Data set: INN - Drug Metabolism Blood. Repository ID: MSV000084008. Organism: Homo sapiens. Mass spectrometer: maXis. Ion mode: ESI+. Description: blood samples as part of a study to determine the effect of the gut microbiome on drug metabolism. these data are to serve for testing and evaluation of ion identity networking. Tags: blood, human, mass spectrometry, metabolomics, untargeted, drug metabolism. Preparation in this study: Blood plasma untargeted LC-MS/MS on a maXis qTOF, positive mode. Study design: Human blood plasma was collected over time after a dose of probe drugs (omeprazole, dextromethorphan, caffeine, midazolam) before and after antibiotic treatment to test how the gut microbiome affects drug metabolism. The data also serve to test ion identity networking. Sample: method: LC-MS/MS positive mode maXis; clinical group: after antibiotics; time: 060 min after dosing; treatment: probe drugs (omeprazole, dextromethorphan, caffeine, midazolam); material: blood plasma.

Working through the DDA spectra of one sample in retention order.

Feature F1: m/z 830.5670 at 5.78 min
146.984;0.107,184.075;0.395,469.266;0.026,625.519;0.065,626.534;0.043,647.500;0.382,648.504;0.156,649.501;0.050,771.492;0.288 (C43H73NaO8P+ loss of C3H9N),772.492;0.145 (C42H72NNaO8P+ loss of C4H10),773.507;0.045 (C43H75NaO8P+ loss of C3H7N),826.636;0.034,828.547;0.038,830.568;1.000 (C46H82NNaO8P+ precursor)
-> The ion is C46H82NNaO8P+. Likely class: Glycerophospholipids.

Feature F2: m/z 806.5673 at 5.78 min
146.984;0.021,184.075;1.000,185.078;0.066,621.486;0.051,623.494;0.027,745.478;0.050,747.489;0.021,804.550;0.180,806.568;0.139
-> Likely formula C46H80NO8P ([M+H]+, ion C46H81NO8P+). Likely class: Glycerophospholipids.

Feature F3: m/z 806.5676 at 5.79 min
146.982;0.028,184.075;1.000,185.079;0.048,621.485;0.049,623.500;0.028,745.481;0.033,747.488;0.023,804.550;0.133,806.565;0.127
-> Likely formula C46H80NO8P ([M+H]+, ion C46H81NO8P+). Likely class: Glycerophospholipids.

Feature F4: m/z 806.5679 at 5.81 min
146.983;0.049 (C4H4O4P+),184.075;1.000,185.078;0.076,621.484;0.038,623.501;0.027,745.476;0.035,747.492;0.024,804.555;0.079,806.568;0.109 (C46H81NO8P+ precursor)
-> Likely formula C46H80NO8P ([M+H]+, ion C46H81NO8P+). Likely class: Glycerophospholipids.

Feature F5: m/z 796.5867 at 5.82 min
146.982;0.039,184.075;1.000,185.078;0.072,502.322;0.027,597.493;0.027,747.494;0.025,758.555;0.030,780.557;0.089 (C44H79NO8P+ loss of CH4),781.570;0.044,792.587;0.106,793.594;0.099,794.557;0.068,794.608;0.080,796.583;0.276 (C45H83NO8P+ precursor)
-> Best ion formula, uncertain: C45H83NO8P+.

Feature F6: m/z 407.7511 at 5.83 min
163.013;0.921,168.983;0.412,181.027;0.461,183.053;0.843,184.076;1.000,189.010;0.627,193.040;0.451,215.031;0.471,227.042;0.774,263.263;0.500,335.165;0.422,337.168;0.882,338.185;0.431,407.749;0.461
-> Unassigned.

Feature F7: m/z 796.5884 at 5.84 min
184.075;1.000,185.077;0.126,502.338;0.033,575.506;0.037,653.547;0.029,737.444;0.031,758.568;0.028,780.549;0.088 (C44H79NO8P+ loss of CH4),781.552;0.041,792.583;0.065,792.639;0.028,793.590;0.115,794.593;0.056,796.587;0.163 (C45H83NO8P+ precursor)
-> The ion is C45H83NO8P+. Likely class: Glycerophospholipids.

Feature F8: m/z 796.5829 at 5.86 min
125.002;0.029,184.075;1.000,185.077;0.121,502.337;0.044,597.480;0.024,601.520;0.023,721.472;0.028,780.554;0.106 (C44H79NO8P+ loss of CH4),781.557;0.035,782.551;0.047,792.587;0.073,793.595;0.098,794.586;0.057,796.584;0.202 (C45H83NO8P+ precursor)
-> The ion is C45H83NO8P+. Likely class: Glycerophospholipids.

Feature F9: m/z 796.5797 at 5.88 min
125.000;0.025,146.982;0.033,184.075;1.000,185.078;0.074,502.327;0.042 (C26H49NO6P+),597.490;0.025,758.582;0.028,780.557;0.096 (C44H79NO8P+ loss of CH4),781.555;0.072,792.589;0.109,793.593;0.158,794.579;0.052,796.584;0.170
-> Best ion formula, uncertain: C45H83NO8P+.

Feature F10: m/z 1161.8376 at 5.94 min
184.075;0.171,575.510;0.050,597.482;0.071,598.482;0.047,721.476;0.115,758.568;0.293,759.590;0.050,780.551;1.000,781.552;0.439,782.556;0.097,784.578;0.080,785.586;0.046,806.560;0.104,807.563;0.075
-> Not annotated.

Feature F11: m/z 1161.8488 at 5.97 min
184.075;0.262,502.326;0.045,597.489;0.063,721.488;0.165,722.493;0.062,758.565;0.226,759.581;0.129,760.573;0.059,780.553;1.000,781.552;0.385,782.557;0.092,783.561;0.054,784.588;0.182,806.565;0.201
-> Unassigned.

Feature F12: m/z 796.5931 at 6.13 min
146.984;0.048 (C4H4O4P+),184.074;1.000,185.075;0.087,186.074;0.023,502.334;0.035,504.342;0.025,737.449;0.023,758.584;0.032,780.553;0.070 (C44H79NO8P+ loss of CH4),781.563;0.057,792.594;0.103,793.599;0.147,794.596;0.072,796.582;0.246 (C45H83NO8P+ precursor)
-> Best ion formula, uncertain: C45H83NO8P+.

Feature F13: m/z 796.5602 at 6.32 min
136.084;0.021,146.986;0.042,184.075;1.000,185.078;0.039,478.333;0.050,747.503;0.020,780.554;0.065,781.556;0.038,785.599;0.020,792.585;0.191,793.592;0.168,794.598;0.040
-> Unknown.

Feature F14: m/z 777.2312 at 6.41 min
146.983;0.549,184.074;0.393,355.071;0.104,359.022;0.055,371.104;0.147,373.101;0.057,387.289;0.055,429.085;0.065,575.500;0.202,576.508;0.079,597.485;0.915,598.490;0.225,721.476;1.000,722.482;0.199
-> No confident match or formula.

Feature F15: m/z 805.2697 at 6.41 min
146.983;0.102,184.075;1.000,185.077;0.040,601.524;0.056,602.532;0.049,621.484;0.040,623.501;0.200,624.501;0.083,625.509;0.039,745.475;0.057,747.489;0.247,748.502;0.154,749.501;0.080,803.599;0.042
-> Unknown.

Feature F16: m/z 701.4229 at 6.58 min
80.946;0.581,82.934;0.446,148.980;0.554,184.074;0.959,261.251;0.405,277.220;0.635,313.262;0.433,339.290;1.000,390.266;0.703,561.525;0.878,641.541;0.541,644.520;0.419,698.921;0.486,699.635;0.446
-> No annotation.

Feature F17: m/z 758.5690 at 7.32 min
125.002;0.045 (C2H6O4P+),184.075;1.000,185.079;0.074,758.569;0.423 (C42H81NO8P+ precursor)
-> Lipid: PC 34:2 (C42H80NO8P, [M+H]+). Sum composition; the individual chains are not resolved.

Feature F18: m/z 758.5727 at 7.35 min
86.097;0.034,125.001;0.066 (C2H6O4P+),184.075;1.000,185.079;0.050,758.571;0.245 (C42H81NO8P+ precursor)
-> Likely formula C42H80NO8P ([M+H]+, ion C42H81NO8P+). Likely class: Glycerophospholipids.

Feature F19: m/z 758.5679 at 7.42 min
125.000;0.048 (C2H6O4P+),184.075;1.000,185.077;0.074,758.569;0.572 (C42H81NO8P+ precursor)
-> [M+H]+ of PC 34:2, C42H80NO8P (rule-based lipid annotation).

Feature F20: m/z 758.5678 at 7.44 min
125.001;0.044 (C2H6O4P+),184.075;1.000,185.079;0.054,758.569;0.495 (C42H81NO8P+ precursor)
-> PC 34:2, C42H80NO8P, [M+H]+; phosphatidylcholine by its class-specific fragments.

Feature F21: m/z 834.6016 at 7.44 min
125.000;0.042 (C2H6O4P+),146.984;0.037,184.075;1.000,185.080;0.074,216.928;0.030,649.504;0.041,650.530;0.045,721.484;0.029,773.515;0.038,830.562;0.054,831.574;0.071,832.485;0.030,832.577;0.177,834.601;0.287 (C48H85NO8P+ precursor)
-> [M+H]+ of PC 40:6, C48H84NO8P.
